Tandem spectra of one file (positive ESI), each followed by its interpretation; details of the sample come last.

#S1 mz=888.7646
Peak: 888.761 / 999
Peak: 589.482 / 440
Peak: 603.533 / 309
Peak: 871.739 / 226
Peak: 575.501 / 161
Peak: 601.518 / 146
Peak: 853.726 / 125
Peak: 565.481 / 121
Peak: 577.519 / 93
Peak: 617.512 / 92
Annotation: Ion C55H102NO7+, likely [M+NH4]+ of C55H98O7; structure open. Likely class: Glycerolipids. RT 9.5 min.

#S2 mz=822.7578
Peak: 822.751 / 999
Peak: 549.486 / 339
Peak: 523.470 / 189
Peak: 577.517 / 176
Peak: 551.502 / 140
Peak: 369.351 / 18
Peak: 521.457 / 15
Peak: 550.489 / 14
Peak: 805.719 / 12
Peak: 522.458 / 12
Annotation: triacylglycerol; TG 48:1; C51H96O6; [M+NH4]+. Only the total of carbons and double bonds is known. RT 12.4 min.

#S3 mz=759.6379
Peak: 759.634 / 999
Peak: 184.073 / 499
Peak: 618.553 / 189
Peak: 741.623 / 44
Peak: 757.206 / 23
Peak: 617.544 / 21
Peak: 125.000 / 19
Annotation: [M+H]+ of SM 38:1;O2, C43H87N2O6P (rule-based lipid annotation). RT 7.1 min.

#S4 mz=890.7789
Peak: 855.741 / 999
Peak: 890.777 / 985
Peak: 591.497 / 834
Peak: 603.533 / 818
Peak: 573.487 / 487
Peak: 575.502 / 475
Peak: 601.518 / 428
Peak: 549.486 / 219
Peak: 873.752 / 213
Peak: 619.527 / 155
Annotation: Ion formula probably C55H104NO7+. RT 9.3 min.

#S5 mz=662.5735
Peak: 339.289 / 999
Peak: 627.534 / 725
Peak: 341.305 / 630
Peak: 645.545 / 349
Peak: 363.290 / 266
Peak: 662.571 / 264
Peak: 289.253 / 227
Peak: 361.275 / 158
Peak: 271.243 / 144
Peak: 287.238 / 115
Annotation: Level 3: DG 38:4 | C41H72O5 | [M+NH4]+. RT 8.0 min.

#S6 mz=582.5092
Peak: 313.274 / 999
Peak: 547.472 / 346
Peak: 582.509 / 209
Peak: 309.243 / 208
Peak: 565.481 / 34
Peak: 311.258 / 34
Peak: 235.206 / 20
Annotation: Level 3: DG 16:0_16:2 | C35H64O5 | [M+NH4]+. RT 7.3 min.

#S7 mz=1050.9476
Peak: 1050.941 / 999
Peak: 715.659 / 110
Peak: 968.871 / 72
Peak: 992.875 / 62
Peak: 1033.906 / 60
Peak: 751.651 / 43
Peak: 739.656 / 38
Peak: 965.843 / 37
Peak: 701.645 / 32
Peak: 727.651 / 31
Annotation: Unassigned. RT 11.4 min.

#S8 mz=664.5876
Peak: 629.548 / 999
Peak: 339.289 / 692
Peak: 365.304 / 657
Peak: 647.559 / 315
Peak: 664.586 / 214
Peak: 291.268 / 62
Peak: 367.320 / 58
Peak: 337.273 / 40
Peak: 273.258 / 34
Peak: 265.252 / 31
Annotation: Head-group and chain ions give diacylglycerol: DG 18:1_20:2, C41H74O5, [M+NH4]+. RT 8.2 min.

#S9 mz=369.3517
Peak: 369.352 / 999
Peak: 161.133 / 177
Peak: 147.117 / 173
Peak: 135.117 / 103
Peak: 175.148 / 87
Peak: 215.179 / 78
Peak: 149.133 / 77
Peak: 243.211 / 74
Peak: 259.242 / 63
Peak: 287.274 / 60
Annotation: The ion is C27H45+. Likely class: Steroids and steroid derivatives. RT 12.0 min.

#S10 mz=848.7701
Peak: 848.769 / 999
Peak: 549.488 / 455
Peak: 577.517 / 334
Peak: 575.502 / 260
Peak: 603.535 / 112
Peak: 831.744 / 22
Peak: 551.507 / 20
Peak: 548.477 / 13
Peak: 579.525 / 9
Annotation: Level 3: TG 50:2 | C53H98O6 | [M+NH4]+. Only the total of carbons and double bonds is known. RT 11.2 min.

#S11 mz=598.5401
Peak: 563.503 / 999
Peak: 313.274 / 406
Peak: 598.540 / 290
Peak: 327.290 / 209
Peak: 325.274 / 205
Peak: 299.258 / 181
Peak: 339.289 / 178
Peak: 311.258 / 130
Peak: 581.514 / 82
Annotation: DG 33:1, C36H68O5, [M+NH4]+; diacylglycerol by its class-specific fragments. RT 7.8 min.

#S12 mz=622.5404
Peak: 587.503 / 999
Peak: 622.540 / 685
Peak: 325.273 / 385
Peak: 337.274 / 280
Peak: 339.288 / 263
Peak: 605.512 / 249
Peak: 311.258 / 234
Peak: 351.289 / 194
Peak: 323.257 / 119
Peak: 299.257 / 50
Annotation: DG 35:3, C38H68O5, [M+NH4]+; diacylglycerol by its class-specific fragments. RT 7.5 min.

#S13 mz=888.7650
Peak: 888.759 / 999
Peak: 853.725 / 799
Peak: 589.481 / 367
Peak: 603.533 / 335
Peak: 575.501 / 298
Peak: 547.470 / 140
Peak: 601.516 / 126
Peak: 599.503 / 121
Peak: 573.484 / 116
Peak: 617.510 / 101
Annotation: Ion C55H102NO7+, likely [M+NH4]+ of C55H98O7; structure open. Likely class: Glycerolipids. RT 9.1 min.

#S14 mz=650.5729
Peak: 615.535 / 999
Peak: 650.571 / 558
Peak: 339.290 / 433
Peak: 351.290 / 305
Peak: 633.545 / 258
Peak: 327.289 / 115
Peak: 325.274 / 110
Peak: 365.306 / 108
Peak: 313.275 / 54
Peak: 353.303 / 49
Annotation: DG 37:3, C40H72O5, [M+NH4]+; diacylglycerol by its class-specific fragments. RT 8.0 min.

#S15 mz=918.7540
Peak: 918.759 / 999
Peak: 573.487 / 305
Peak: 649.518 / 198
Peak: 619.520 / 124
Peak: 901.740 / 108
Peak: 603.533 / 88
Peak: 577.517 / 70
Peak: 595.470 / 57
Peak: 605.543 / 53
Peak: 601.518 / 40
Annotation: The ion is C59H100NO6+. Likely class: Glycerolipids. RT 10.0 min.

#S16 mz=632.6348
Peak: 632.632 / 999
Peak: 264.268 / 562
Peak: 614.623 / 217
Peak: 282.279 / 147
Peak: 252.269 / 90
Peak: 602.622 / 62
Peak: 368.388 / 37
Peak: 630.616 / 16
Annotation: The ion is C42H82NO2+. Likely class: Sphingolipids. RT 8.9 min.

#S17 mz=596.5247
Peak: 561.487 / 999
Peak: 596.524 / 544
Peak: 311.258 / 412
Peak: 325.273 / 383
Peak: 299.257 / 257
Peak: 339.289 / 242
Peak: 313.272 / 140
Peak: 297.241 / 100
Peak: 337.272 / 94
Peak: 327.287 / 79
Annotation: [M+NH4]+ of DG 33:2, C36H66O5 (rule-based lipid annotation). RT 7.4 min.

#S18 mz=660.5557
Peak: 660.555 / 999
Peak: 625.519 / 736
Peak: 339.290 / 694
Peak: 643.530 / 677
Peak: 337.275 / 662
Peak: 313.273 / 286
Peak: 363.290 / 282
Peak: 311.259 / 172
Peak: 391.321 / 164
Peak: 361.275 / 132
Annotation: diacylglycerol; DG 38:5; C41H70O5; [M+NH4]+. RT 7.7 min.

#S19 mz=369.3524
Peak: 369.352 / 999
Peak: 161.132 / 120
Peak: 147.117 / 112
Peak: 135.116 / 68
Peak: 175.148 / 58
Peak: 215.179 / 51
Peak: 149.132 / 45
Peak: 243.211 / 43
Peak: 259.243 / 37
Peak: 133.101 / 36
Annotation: The ion is C27H45+. Likely class: Steroids and steroid derivatives. RT 12.4 min.

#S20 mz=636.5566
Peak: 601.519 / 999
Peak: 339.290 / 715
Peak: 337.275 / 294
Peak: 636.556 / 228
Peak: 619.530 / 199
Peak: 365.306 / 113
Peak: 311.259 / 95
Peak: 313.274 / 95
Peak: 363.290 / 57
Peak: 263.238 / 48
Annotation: diacylglycerol; DG 18:1_18:2; C39H70O5; [M+NH4]+. Chain lengths come from the fragments; sn-positions and double-bond positions are open. RT 7.8 min.

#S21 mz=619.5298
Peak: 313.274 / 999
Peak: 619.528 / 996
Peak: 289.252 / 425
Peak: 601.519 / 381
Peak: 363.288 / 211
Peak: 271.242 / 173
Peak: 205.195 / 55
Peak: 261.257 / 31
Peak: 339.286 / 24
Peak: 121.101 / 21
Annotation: Ion C39H71O5+, likely [M+H]+ of C39H70O5; structure open. Likely class: Glycerolipids. RT 7.9 min.

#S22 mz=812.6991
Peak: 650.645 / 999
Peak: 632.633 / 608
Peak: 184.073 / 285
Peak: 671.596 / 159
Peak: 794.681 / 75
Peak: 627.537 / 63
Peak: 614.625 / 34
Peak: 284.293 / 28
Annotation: Ion C48H94NO8+, likely [M+H]+ of C48H93NO8; structure open. Likely class: Sphingolipids. RT 8.1 min.

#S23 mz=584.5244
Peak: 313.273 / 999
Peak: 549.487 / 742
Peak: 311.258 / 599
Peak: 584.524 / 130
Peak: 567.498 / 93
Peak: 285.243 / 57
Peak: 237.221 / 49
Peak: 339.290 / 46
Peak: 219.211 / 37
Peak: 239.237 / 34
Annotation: Fragments are those of a diacylglycerol. Mass fits DG 16:0_16:1, C35H66O5, as [M+NH4]+. Chain lengths come from the fragments; sn-positions and double-bond positions are open. RT 7.5 min.

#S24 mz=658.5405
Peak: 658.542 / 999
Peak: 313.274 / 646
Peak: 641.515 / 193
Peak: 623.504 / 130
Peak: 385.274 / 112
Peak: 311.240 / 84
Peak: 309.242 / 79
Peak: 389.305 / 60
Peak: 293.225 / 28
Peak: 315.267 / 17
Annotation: DG 38:6, C41H68O5, [M+NH4]+; diacylglycerol by its class-specific fragments. RT 7.5 min.

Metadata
Source: Homo sapiens
Study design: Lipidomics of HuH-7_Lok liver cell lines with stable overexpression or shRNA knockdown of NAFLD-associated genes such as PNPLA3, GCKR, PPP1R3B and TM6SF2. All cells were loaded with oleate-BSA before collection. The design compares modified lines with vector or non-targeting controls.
Strain: HuH-7_Lok
Genotype: vector control
Dose: 200 µM oleate for 24 h
Treatment: BSA-oleate
Medium: delipidated serum DMEM
Material: HuH-7_Lok liver cell line cells
Dataset: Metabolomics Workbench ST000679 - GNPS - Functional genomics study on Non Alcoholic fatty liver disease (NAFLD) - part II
